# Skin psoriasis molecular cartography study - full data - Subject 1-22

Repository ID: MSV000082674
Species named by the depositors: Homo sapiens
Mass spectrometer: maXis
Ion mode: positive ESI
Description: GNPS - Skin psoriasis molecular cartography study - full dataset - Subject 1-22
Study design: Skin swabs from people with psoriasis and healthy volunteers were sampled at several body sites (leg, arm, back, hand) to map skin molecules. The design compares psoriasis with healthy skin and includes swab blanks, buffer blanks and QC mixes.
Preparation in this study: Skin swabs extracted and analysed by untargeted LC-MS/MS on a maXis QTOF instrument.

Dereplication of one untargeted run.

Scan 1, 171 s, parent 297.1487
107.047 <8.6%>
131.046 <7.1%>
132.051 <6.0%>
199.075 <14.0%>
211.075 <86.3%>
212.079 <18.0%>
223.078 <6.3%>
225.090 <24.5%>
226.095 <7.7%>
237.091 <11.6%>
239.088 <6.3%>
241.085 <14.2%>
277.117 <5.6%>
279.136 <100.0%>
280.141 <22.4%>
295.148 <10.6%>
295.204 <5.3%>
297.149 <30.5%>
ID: C19H21O3+; most likely C19H20O3 as [M+H]+. No structure assigned. (p = 0.95).
Candidates for C19H20O3 [M+H]+, with the chance of each: 0.11 Acerogenin L, O=C1CCCCc2ccc(cc2)Oc2cc(ccc2O)CC1 | 0.05 Oc1ccc2cc1Oc1ccc(cc1)CCC(O)CCC=C2 (in silico) | 0.84 none of these
Fragment ions: 297.149 = C19H21O3+ (precursor) | 279.136 = C19H19O2+ loss of H2O | 241.085 = C15H13O3+ loss of C4H8 | 237.091 = C16H13O2+ loss of C3H8O | 225.090 = C15H13O2+ loss of C4H8O | 211.075 = C14H11O2+ loss of C5H10O | 199.075 = C13H11O2+ loss of C6H10O

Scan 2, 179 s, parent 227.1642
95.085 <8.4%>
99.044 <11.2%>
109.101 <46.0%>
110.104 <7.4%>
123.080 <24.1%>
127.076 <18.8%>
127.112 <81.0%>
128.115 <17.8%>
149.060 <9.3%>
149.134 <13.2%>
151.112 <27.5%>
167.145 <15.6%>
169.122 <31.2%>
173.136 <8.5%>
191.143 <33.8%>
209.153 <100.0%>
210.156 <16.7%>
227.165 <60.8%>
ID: Composition C13H23O3+; not identified further. (p = 1.00).
Fragment ions: 227.165 = C13H23O3+ (precursor) | 209.153 = C13H21O2+ loss of H2O | 191.143 = C13H19O+ loss of 2 H2O | 169.122 = C10H17O2+ loss of C3H6O | 151.112 = C10H15O+ loss of C3H8O2 | 127.112 = C8H15O+ | 127.076 = C7H11O2+ | 123.080 = C8H11O+ | 109.101 = C8H13+ | 99.044 = C5H7O2+ | 95.085 = C7H11+

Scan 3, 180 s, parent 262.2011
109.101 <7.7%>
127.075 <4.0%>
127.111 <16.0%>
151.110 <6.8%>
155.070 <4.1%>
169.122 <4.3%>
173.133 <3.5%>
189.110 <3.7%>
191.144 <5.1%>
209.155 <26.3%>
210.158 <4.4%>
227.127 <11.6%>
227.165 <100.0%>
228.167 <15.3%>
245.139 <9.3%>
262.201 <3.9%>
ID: C13H28NO4+; most likely C13H24O4 as [M+NH4]+. No structure assigned. (p = 0.98).
Fragment ions: 262.201 = C13H28NO4+ (precursor) | 227.165 = C13H23O3+ loss of H2O + NH3 | 209.155 = C13H21O2+ loss of 2 H2O + NH3 | 169.122 = C10H17O2+ loss of C3H11NO2 | 127.111 = C8H15O+ | 127.075 = C7H11O2+ | 109.101 = C8H13+

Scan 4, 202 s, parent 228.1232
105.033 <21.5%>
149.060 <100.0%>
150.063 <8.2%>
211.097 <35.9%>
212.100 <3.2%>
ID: Composition C11H18NO4+; not identified further. (p = 1.00).
Fragment ions: 211.097 = C11H15O4+ loss of NH3 | 149.060 = C9H9O2+ loss of C2H9NO2 | 105.033 = C7H5O+

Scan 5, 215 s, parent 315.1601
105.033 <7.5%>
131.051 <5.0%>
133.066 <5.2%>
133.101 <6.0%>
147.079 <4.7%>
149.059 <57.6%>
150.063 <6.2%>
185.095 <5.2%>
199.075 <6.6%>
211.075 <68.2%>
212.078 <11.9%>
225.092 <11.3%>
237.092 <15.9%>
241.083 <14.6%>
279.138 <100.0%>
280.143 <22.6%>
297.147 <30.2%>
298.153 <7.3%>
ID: Composition C19H23O4+; not identified further. (p = 1.00).
Fragment ions: 297.147 = C19H21O3+ loss of H2O | 279.138 = C19H19O2+ loss of 2 H2O | 237.092 = C16H13O2+ loss of C3H10O2 | 225.092 = C15H13O2+ loss of C4H10O2 | 211.075 = C14H11O2+ | 199.075 = C13H11O2+ | 185.095 = C13H13O+ | 149.059 = C9H9O2+ | 147.079 = C10H11O+ | 133.101 = C10H13+ | 133.066 = C9H9O+ | 105.033 = C7H5O+

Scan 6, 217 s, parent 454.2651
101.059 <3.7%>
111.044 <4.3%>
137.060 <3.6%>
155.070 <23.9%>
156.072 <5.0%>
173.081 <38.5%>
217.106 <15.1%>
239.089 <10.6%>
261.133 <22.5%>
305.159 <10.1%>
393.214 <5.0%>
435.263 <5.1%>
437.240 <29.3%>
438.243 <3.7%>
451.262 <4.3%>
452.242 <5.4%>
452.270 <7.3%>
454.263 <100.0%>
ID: C20H40NO10+; most likely C20H36O10 as [M+NH4]+. No structure assigned. Likely class: Carboxylic acids and derivatives. (p = 0.94).
Candidates for C20H36O10 [M+NH4]+, with the chance of each: 0.15 O=C1CCCCC(=O)OCCOCCOCCOCCOCCOCCOCCO1 (in silico) | 0.85 none of these
Fragment ions: 454.263 = C20H40NO10+ (precursor) | 437.240 = C20H37O10+ loss of NH3 | 393.214 = C18H33O9+ loss of C2H7NO | 305.159 = C14H25O7+ | 261.133 = C12H21O6+ | 217.106 = C10H17O5+ | 173.081 = C8H13O4+ | 155.070 = C8H11O3+ | 137.060 = C8H9O2+ | 111.044 = C6H7O2+ | 101.059 = C5H9O2+

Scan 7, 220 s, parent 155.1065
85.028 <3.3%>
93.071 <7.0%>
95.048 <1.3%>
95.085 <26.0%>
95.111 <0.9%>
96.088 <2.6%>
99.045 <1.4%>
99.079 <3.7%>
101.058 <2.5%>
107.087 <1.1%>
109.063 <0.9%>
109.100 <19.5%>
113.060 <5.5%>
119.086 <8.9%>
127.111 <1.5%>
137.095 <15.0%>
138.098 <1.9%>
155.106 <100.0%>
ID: Composition C9H15O2+; not identified further. (p = 1.00).
Fragment ions: 155.106 = C9H15O2+ (precursor) | 137.095 = C9H13O+ loss of H2O | 127.111 = C8H15O+ loss of CO | 119.086 = C9H11+ loss of 2 H2O | 113.060 = C6H9O2+ loss of C3H6 | 109.100 = C8H13+ loss of CH2O2 | 101.058 = C5H9O2+ loss of C4H6 | 99.079 = C6H11O+ loss of C3H4O | 99.045 = C5H7O2+ loss of C4H8 | 95.085 = C7H11+ loss of C2H4O2 | 95.048 = C6H7O+ loss of C3H8O | 93.071 = C7H9+ loss of C2H6O2 | 85.028 = C4H5O2+ loss of C5H10

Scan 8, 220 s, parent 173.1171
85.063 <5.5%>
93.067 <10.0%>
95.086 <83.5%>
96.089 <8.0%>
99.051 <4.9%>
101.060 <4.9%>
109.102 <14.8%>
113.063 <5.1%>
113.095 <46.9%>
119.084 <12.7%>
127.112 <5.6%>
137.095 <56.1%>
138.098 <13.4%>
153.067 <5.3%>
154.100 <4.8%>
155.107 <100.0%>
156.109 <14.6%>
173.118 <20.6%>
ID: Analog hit: delta-Decalactone | CCCCCC1CCCC(=O)O1 | [M+H]+ | delta +1.9793 | +O -CH2. So [M+H]+ of C9H16O3. Treat the relationship as a lead only.
Fragment ions: 173.118 = C9H17O3+ (precursor) | 155.107 = C9H15O2+ loss of H2O | 137.095 = C9H13O+ loss of 2 H2O | 127.112 = C8H15O+ loss of CH2O2 | 113.095 = C7H13O+ loss of C2H4O2 | 109.102 = C8H13+ loss of CH2O2 + H2O | 101.060 = C5H9O2+ loss of C4H8O | 95.086 = C7H11+ loss of C2H6O3 | 85.063 = C5H9O+ loss of C4H8O2

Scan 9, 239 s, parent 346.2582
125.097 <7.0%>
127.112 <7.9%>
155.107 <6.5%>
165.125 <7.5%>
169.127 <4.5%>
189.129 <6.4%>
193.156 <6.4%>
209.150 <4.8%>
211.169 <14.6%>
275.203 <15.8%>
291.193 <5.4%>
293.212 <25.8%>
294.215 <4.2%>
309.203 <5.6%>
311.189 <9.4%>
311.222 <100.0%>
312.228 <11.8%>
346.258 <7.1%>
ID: C18H36NO5+; most likely C18H32O5 as [M+NH4]+. No structure assigned. (p = 0.96).
Fragment ions: 346.258 = C18H36NO5+ (precursor) | 311.222 = C18H31O4+ loss of H2O + NH3 | 293.212 = C18H29O3+ loss of 2 H2O + NH3 | 211.169 = C13H23O2+ | 155.107 = C9H15O2+ | 127.112 = C8H15O+ | 125.097 = C8H13O+

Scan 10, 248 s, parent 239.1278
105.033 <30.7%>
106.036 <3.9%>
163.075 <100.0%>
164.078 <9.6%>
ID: C13H19O4+; most likely C13H18O4 as [M+H]+. No structure assigned. (p = 1.00).
Candidates for C13H18O4 [M+H]+, with the chance of each: 0.30 1-(2-hydroxypropoxy)propan-2-yl benzoate, CC(O)COCC(C)OC(=O)c1ccccc1 | 0.12 3-(3-hydroxypropoxy)propyl benzoate, O=C(OCCCOCCCO)c1ccccc1 | 0.06 2-(2-hydroxypropoxy)propyl benzoate, CC(O)COC(C)COC(=O)c1ccccc1 | 0.06 1-(1-hydroxypropan-2-yloxy)propan-2-yl benzoate, CC(CO)OCC(C)OC(=O)c1ccccc1 | 0.03 2-(1-hydroxypropan-2-yloxy)propyl benzoate, CC(CO)OC(C)COC(=O)c1ccccc1 | 0.43 none of these
Fragment ions: 163.075 = C10H11O2+ loss of C3H8O2 | 105.033 = C7H5O+

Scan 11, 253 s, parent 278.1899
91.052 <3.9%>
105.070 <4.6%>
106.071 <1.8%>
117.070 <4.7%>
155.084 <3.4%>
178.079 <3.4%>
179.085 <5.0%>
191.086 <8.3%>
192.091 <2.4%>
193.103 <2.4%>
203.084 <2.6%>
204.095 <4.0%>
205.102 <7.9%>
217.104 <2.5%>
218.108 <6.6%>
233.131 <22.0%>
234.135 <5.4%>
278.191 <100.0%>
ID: Composition C20H24N+; not identified further. Likely class: Dibenzocycloheptenes. (p = 1.00).
Fragment ions: 278.191 = C20H24N+ (precursor) | 233.131 = C18H17+ loss of C2H7N | 218.108 = C17H14+• | 205.102 = C16H13+ loss of C4H11N | 191.086 = C15H11+ loss of C5H13N | 179.085 = C14H11+ loss of C6H13N | 155.084 = C12H11+ | 117.070 = C9H9+ | 105.070 = C8H9+

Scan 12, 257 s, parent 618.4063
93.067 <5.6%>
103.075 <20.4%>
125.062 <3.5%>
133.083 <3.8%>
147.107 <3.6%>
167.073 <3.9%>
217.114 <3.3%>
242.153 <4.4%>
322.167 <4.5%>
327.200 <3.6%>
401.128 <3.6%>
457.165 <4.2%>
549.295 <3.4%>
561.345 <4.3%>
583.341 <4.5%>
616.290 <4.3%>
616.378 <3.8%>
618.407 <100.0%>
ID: Unknown.

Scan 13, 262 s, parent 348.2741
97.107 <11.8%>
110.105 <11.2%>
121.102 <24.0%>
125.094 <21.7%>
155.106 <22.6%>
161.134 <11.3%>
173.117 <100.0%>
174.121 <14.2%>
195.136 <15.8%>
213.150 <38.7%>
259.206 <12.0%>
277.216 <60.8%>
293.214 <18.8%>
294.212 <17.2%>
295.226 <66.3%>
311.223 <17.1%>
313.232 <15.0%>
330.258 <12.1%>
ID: C18H38NO5+; most likely C18H34O5 as [M+NH4]+. No structure assigned. (p = 0.90).
Fragment ions: 295.226 = C18H31O3+ loss of 2 H2O + NH3 | 277.216 = C18H29O2+ loss of H9NO3 | 259.206 = C18H27O+ loss of H11NO4 | 173.117 = C9H17O3+ | 155.106 = C9H15O2+ | 121.102 = C9H13+

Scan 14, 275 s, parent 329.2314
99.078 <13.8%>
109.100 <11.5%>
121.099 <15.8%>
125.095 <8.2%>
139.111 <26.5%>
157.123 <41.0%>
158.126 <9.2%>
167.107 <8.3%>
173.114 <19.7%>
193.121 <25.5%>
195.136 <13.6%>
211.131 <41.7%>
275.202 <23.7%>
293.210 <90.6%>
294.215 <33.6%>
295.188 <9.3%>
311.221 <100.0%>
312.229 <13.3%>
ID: C18H33O5+; most likely C18H32O5 as [M+H]+. No structure assigned. (p = 0.83).
Fragment ions: 311.221 = C18H31O4+ loss of H2O | 295.188 = C17H27O4+ loss of CH6O | 293.210 = C18H29O3+ loss of 2 H2O | 275.202 = C18H27O2+ loss of 3 H2O | 211.131 = C12H19O3+ | 195.136 = C12H19O2+ | 167.107 = C10H15O2+ | 157.123 = C9H17O2+ | 139.111 = C9H15O+ | 125.095 = C8H13O+

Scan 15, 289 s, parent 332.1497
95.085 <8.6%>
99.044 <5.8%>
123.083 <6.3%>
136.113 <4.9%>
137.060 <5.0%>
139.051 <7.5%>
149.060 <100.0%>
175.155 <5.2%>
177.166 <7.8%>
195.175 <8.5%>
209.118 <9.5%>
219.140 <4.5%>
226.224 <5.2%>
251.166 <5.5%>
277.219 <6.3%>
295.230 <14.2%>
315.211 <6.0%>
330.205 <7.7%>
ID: Composition C18H22NO5+; not identified further. (p = 0.95).
Fragment ions: 149.060 = C9H9O2+ | 137.060 = C8H9O2+ | 99.044 = C5H7O2+ | 95.085 = C7H11+

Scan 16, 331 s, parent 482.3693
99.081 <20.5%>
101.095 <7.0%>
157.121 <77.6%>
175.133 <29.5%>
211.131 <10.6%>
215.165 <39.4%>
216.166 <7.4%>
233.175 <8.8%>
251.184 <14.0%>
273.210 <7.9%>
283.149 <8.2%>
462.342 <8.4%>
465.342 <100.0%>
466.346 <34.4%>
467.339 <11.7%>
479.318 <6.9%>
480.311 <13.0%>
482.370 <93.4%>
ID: C24H52NO8+; most likely C24H48O8 as [M+NH4]+. No structure assigned. (p = 0.93).
Candidates for C24H48O8 [M+NH4]+, with the chance of each: 0.10 CCC(C)(C)C(=O)OCCCOCCCOCCCOCCCOCCCOCCCO | 0.09 C=CCOCC(C)OCC(C)OCC(C)OCC(C)OCC(C)OCC(C)OCC(C)O (in silico) | 0.81 none of these
Fragment ions: 482.370 = C24H52NO8+ (precursor) | 465.342 = C24H49O8+ loss of NH3 | 251.184 = C12H27O5+ | 233.175 = C12H25O4+ | 215.165 = C12H23O3+ | 175.133 = C9H19O3+ | 157.121 = C9H17O2+ | 101.095 = C6H13O+ | 99.081 = C6H11O+

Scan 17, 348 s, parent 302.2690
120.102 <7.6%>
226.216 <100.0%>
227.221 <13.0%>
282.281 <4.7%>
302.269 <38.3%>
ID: C17H36NO3+; most likely C17H35NO3 as [M+H]+. No structure assigned. (p = 0.99).
Fragment ions: 302.269 = C17H36NO3+ (precursor) | 226.216 = C14H28NO+ loss of C3H8O2 | 120.102 = C5H14NO2+

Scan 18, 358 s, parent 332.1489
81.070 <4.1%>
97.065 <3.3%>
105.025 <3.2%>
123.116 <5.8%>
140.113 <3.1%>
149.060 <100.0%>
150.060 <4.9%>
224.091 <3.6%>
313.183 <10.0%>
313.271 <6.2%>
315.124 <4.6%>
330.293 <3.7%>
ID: Composition C18H22NO5+; not identified further. (p = 0.98).
Fragment ions: 315.124 = C18H19O5+ loss of NH3 | 149.060 = C9H9O2+ | 123.116 = C9H15+ | 81.070 = C6H9+

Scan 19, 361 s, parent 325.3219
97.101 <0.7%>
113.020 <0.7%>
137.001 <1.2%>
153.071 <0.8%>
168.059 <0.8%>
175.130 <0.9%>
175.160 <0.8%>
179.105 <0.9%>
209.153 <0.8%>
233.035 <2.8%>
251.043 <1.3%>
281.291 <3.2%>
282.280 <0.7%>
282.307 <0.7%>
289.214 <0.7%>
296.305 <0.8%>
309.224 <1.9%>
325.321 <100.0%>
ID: Unassigned.

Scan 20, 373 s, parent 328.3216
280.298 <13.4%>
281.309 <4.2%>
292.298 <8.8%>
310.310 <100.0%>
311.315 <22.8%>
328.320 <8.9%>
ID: C20H42NO2+; most likely C20H41NO2 as [M+H]+. No structure assigned. (p = 0.82).
Candidates for C20H41NO2 [M+H]+, with the chance of each: 0.14 N,N-Dimethylsphingosine, CCCCCCCCCCCCCC=CC(O)C(CO)N(C)C | 0.06 2-(methylamino)nonadec-4-ene-1,3-diol, CCCCCCCCCCCCCCC=CC(O)C(CO)NC | 0.80 none of these
Fragment ions: 328.320 = C20H42NO2+ (precursor) | 310.310 = C20H40NO+ loss of H2O | 292.298 = C20H38N+ loss of 2 H2O | 280.298 = C19H38N+ loss of CH4O2

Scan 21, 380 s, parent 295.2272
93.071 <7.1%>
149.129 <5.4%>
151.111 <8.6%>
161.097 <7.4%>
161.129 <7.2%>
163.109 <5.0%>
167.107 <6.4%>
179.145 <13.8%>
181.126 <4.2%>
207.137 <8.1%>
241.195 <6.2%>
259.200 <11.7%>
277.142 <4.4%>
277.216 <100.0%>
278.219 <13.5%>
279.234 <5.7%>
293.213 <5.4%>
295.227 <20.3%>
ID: C18H31O3+; most likely C18H30O3 as [M+H]+. No structure assigned. (p = 0.96).
Fragment ions: 295.227 = C18H31O3+ (precursor) | 277.216 = C18H29O2+ loss of H2O | 241.195 = C18H25+ loss of 3 H2O | 207.137 = C13H19O2+ loss of C5H12O | 167.107 = C10H15O2+ | 151.111 = C10H15O+

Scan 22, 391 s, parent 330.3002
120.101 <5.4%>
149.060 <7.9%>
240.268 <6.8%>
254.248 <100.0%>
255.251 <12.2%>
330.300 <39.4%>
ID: C19H40NO3+; most likely C19H39NO3 as [M+H]+. No structure assigned. Likely class: Fatty Acyls. (p = 0.99).
Fragment ions: 330.300 = C19H40NO3+ (precursor) | 254.248 = C16H32NO+ loss of C3H8O2 | 240.268 = C16H34N+ loss of C3H6O3 | 120.101 = C5H14NO2+

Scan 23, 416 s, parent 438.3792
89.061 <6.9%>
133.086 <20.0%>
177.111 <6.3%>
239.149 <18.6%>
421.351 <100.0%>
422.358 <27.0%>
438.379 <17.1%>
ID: C23H52NO6+; most likely C23H48O6 as [M+NH4]+. No structure assigned. Likely class: Organooxygen compounds. (p = 0.96).
Candidates for C23H48O6 [M+NH4]+, with the chance of each: 0.37 2-[2-[2-[2-(2-tridecoxyethoxy)ethoxy]ethoxy]ethoxy]ethanol, CCCCCCCCCCCCCOCCOCCOCCOCCOCCO | 0.03 CCCCCCCCCCC(C)COCCOCCOCCOCCOCCO (in silico) | 0.60 none of these
Fragment ions: 438.379 = C23H52NO6+ (precursor) | 421.351 = C23H49O6+ loss of NH3 | 239.149 = C10H23O6+

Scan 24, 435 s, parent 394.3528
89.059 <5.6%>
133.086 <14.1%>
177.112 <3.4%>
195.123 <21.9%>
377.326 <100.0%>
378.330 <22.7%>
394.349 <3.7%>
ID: C21H48NO5+; most likely C21H44O5 as [M+NH4]+. No structure assigned. (p = 0.91).
Candidates for C21H44O5 [M+NH4]+, with the chance of each: 0.26 2-[2-[2-(2-tridecoxyethoxy)ethoxy]ethoxy]ethanol, CCCCCCCCCCCCCOCCOCCOCCOCCO | 0.03 2-[2-[2-[2-(11-methyldodecoxy)ethoxy]ethoxy]ethoxy]ethanol, CC(C)CCCCCCCCCCOCCOCCOCCOCCO | 0.71 none of these
Fragment ions: 394.349 = C21H48NO5+ (precursor) | 377.326 = C21H45O5+ loss of NH3 | 195.123 = C8H19O5+

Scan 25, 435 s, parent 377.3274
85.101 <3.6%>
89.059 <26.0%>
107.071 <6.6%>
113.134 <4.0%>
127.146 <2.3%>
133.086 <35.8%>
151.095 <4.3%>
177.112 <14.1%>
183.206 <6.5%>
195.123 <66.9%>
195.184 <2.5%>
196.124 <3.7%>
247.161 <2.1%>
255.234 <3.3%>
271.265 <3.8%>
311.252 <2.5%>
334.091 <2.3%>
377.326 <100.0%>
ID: C21H45O5+; most likely C21H44O5 as [M+H]+. No structure assigned. (p = 0.95).
Candidates for C21H44O5 [M+H]+, with the chance of each: 0.43 2-[2-[2-(2-tridecoxyethoxy)ethoxy]ethoxy]ethanol, CCCCCCCCCCCCCOCCOCCOCCOCCO | 0.05 2-[2-[2-[2-(11-methyldodecoxy)ethoxy]ethoxy]ethoxy]ethanol, CC(C)CCCCCCCCCCOCCOCCOCCOCCO | 0.52 none of these
Fragment ions: 377.326 = C21H45O5+ (precursor) | 195.123 = C8H19O5+ | 151.095 = C6H15O4+ | 107.071 = C4H11O3+ | 85.101 = C6H13+

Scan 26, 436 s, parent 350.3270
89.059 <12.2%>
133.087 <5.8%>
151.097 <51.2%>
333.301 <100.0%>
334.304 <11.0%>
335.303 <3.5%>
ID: C19H44NO4+; most likely C19H40O4 as [M+NH4]+. No structure assigned. (p = 0.99).
Candidates for C19H40O4 [M+NH4]+, with the chance of each: 0.50 2-[2-(2-tridecoxyethoxy)ethoxy]ethanol, CCCCCCCCCCCCCOCCOCCOCCO | 0.08 2-[2-[2-(11-methyldodecoxy)ethoxy]ethoxy]ethanol, CC(C)CCCCCCCCCCOCCOCCOCCO | 0.42 none of these
Fragment ions: 333.301 = C19H41O4+ loss of NH3 | 151.097 = C6H15O4+

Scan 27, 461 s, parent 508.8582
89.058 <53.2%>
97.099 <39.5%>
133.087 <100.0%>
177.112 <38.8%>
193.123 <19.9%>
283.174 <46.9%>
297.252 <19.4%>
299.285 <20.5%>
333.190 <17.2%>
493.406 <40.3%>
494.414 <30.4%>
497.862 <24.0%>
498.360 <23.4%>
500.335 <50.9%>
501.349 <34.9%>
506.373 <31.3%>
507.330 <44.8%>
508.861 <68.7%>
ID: No annotation.

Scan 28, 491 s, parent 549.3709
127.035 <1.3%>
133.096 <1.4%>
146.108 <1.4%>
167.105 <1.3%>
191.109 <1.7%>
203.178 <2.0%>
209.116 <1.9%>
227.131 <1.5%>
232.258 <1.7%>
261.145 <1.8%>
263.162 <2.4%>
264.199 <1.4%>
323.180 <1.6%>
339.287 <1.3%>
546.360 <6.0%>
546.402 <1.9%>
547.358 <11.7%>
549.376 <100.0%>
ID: No confident match or formula.

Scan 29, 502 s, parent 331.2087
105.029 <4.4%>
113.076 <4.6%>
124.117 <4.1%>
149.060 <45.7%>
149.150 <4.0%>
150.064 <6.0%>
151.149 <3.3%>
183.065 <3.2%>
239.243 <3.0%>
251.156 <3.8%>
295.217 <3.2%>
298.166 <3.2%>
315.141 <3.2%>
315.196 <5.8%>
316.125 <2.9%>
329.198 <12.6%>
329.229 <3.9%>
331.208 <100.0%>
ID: No confident match or formula.

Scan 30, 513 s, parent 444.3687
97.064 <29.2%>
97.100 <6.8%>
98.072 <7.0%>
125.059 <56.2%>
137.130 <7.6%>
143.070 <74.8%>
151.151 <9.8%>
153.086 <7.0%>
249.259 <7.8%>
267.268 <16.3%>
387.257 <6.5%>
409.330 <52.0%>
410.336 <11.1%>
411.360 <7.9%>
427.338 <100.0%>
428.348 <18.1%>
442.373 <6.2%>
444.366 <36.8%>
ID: C25H50NO5+; most likely C25H46O5 as [M+NH4]+. No structure assigned. (p = 0.96).
Fragment ions: 444.366 = C25H50NO5+ (precursor) | 427.338 = C25H47O5+ loss of NH3 | 409.330 = C25H45O4+ loss of H2O + NH3 | 267.268 = C18H35O+ | 249.259 = C18H33+ | 143.070 = C7H11O3+ | 125.059 = C7H9O2+ | 97.100 = C7H13+ | 97.064 = C6H9O+
